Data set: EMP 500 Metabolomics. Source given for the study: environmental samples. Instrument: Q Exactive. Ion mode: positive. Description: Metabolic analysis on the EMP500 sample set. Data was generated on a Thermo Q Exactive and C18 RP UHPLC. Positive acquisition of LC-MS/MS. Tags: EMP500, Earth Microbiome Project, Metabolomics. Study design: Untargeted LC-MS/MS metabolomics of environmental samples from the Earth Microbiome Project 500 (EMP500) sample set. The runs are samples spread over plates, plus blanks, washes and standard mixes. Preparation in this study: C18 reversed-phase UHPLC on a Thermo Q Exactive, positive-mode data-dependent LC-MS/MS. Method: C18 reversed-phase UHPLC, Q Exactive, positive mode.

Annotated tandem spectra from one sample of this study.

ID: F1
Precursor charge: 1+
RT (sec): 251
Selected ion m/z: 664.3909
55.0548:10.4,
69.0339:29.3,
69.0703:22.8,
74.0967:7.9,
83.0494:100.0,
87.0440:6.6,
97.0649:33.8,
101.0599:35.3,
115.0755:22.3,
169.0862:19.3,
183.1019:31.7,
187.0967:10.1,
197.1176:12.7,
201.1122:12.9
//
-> Ion C32H58NO13+, likely [M+NH4]+ of C32H54O13; structure open.
Fragment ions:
201.1122 = C10H17O4+
197.1176 = C11H17O3+
187.0967 = C9H15O4+
183.1019 = C10H15O3+
169.0862 = C9H13O3+
115.0755 = C6H11O2+
101.0599 = C5H9O2+
97.0649 = C6H9O+
87.0440 = C4H7O2+
83.0494 = C5H7O+
69.0703 = C5H9+
69.0339 = C4H5O+
55.0548 = C4H7+

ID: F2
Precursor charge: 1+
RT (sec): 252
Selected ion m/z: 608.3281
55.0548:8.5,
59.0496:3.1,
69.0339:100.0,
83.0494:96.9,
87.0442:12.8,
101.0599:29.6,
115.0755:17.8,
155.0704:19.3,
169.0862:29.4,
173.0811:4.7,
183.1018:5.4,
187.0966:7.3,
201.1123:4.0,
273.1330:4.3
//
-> Ion C28H50NO13+, likely [M+NH4]+ of C28H46O13; structure open. Class: Carboxylic acids and derivatives.
Fragment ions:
273.1330 = C13H21O6+
187.0966 = C9H15O4+
183.1018 = C10H15O3+
173.0811 = C8H13O4+
169.0862 = C9H13O3+
155.0704 = C8H11O3+
115.0755 = C6H11O2+
101.0599 = C5H9O2+
87.0442 = C4H7O2+
83.0494 = C5H7O+
69.0339 = C4H5O+
55.0548 = C4H7+

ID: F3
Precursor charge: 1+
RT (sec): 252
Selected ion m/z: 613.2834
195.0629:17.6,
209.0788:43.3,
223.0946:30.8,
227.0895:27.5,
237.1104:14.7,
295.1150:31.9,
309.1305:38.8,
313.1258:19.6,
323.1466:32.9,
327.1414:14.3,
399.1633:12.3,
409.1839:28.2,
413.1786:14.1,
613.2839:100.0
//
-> Ion C28H46NaO13+, likely [M+Na]+ of C28H46O13; structure open.
Fragment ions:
613.2839 = C28H46NaO13+ (precursor)
327.1414 = C14H24NaO7+
323.1466 = C15H24NaO6+
313.1258 = C13H22NaO7+
309.1305 = C14H22NaO6+
295.1150 = C13H20NaO6+
237.1104 = C11H18NaO4+
227.0895 = C9H16NaO5+
223.0946 = C10H16NaO4+
209.0788 = C9H14NaO4+
195.0629 = C8H12NaO4+

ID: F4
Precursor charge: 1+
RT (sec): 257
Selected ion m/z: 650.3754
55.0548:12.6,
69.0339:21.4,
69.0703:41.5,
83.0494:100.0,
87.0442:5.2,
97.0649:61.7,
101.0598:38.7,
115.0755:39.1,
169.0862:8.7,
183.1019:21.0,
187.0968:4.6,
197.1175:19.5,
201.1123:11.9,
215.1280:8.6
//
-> Ion C31H56NO13+, likely [M+NH4]+ of C31H52O13; structure open. Class: Carboxylic acids and derivatives.
Fragment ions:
215.1280 = C11H19O4+
201.1123 = C10H17O4+
197.1175 = C11H17O3+
187.0968 = C9H15O4+
183.1019 = C10H15O3+
169.0862 = C9H13O3+
115.0755 = C6H11O2+
101.0598 = C5H9O2+
97.0649 = C6H9O+
87.0442 = C4H7O2+
83.0494 = C5H7O+
69.0703 = C5H9+
69.0339 = C4H5O+
55.0548 = C4H7+

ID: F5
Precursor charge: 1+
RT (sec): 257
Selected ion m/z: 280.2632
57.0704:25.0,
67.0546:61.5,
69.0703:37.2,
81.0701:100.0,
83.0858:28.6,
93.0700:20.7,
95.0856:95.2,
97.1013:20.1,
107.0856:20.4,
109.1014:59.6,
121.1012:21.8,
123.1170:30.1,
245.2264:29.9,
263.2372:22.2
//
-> Composition C18H34NO+; not identified further. Class: Fatty Acyls.
Fragment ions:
263.2372 = C18H31O+
245.2264 = C18H29+
123.1170 = C9H15+
121.1012 = C9H13+
109.1014 = C8H13+
107.0856 = C8H11+
97.1013 = C7H13+
95.0856 = C7H11+
93.0700 = C7H9+
83.0858 = C6H11+
81.0701 = C6H9+
69.0703 = C5H9+
67.0546 = C5H7+
57.0704 = C4H9+

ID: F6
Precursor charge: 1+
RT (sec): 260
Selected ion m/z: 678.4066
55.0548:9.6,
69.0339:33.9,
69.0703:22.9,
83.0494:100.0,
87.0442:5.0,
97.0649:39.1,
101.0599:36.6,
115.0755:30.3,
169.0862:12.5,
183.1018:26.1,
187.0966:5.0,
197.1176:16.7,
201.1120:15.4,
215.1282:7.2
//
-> Ion C33H60NO13+, likely [M+NH4]+ of C33H56O13; structure open.
Fragment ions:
215.1282 = C11H19O4+
201.1120 = C10H17O4+
197.1176 = C11H17O3+
187.0966 = C9H15O4+
183.1018 = C10H15O3+
169.0862 = C9H13O3+
115.0755 = C6H11O2+
101.0599 = C5H9O2+
97.0649 = C6H9O+
87.0442 = C4H7O2+
83.0494 = C5H7O+
69.0703 = C5H9+
69.0339 = C4H5O+
55.0548 = C4H7+

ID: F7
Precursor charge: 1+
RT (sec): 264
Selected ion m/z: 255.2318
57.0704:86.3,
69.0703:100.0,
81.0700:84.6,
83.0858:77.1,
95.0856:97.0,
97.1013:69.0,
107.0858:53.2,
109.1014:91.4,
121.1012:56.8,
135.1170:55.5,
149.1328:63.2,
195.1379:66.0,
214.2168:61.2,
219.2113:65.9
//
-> Composition C16H31O2+; not identified further. Class: Fatty Acyls.
Fragment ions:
219.2113 = C16H27+
135.1170 = C10H15+
121.1012 = C9H13+
109.1014 = C8H13+
107.0858 = C8H11+
97.1013 = C7H13+
95.0856 = C7H11+
83.0858 = C6H11+
81.0700 = C6H9+
69.0703 = C5H9+
57.0704 = C4H9+

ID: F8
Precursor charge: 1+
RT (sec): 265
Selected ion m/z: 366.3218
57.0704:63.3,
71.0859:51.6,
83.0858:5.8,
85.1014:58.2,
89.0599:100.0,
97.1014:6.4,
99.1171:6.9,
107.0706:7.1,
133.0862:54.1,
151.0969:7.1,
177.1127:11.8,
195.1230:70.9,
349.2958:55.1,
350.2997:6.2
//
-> Ion C19H44NO5+, likely [M+NH4]+ of C19H40O5; structure open. Class: Organooxygen compounds.
Fragment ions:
349.2958 = C19H41O5+
195.1230 = C8H19O5+
151.0969 = C6H15O4+
107.0706 = C4H11O3+
99.1171 = C7H15+
97.1014 = C7H13+
85.1014 = C6H13+
83.0858 = C6H11+
71.0859 = C5H11+
57.0704 = C4H9+
Candidates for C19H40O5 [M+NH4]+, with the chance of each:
2-[2-[2-(2-undecoxyethoxy)ethoxy]ethoxy]ethanol, CCCCCCCCCCCOCCOCCOCCOCCO 0.50
2-[2-[2-[2-(9-methyldecoxy)ethoxy]ethoxy]ethoxy]ethanol, CC(C)CCCCCCCCOCCOCCOCCOCCO 0.04
not listed 0.46

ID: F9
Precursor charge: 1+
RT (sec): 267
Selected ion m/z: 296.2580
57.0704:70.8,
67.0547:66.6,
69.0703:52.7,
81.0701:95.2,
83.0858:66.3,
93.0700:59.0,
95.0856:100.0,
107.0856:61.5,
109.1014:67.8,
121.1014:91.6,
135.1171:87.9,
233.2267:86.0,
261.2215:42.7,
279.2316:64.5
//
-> Composition C18H34NO2+; not identified further.
Fragment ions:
279.2316 = C18H31O2+
261.2215 = C18H29O+
233.2267 = C17H29+
135.1171 = C10H15+
121.1014 = C9H13+
109.1014 = C8H13+
107.0856 = C8H11+
95.0856 = C7H11+
93.0700 = C7H9+
83.0858 = C6H11+
81.0701 = C6H9+
69.0703 = C5H9+
67.0547 = C5H7+
57.0704 = C4H9+

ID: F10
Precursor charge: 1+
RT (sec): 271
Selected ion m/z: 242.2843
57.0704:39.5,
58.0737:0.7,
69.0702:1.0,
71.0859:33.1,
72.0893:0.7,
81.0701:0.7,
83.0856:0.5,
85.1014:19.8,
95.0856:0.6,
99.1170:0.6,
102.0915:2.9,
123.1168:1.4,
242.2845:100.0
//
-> Composition C16H36N+; not identified further. Class: Organonitrogen compounds.
Fragment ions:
242.2845 = C16H36N+ (precursor)
85.1014 = C6H13+
71.0859 = C5H11+
57.0704 = C4H9+

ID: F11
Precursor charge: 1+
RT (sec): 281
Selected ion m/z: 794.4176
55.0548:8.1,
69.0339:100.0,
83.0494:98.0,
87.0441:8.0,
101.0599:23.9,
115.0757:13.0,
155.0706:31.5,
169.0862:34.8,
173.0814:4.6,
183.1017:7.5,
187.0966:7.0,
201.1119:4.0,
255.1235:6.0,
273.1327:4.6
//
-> Ion C37H64NO17+, likely [M+NH4]+ of C37H60O17; structure open. Class: Carboxylic acids and derivatives.
Fragment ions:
273.1327 = C13H21O6+
255.1235 = C13H19O5+
201.1119 = C10H17O4+
187.0966 = C9H15O4+
183.1017 = C10H15O3+
173.0814 = C8H13O4+
169.0862 = C9H13O3+
155.0706 = C8H11O3+
115.0757 = C6H11O2+
101.0599 = C5H9O2+
87.0441 = C4H7O2+
83.0494 = C5H7O+
69.0339 = C4H5O+
55.0548 = C4H7+

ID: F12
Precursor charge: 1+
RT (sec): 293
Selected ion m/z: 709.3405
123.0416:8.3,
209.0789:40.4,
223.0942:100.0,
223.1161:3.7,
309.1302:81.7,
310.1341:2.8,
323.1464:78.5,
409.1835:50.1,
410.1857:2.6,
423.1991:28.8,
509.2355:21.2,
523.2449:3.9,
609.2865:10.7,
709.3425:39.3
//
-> No confident match or formula.
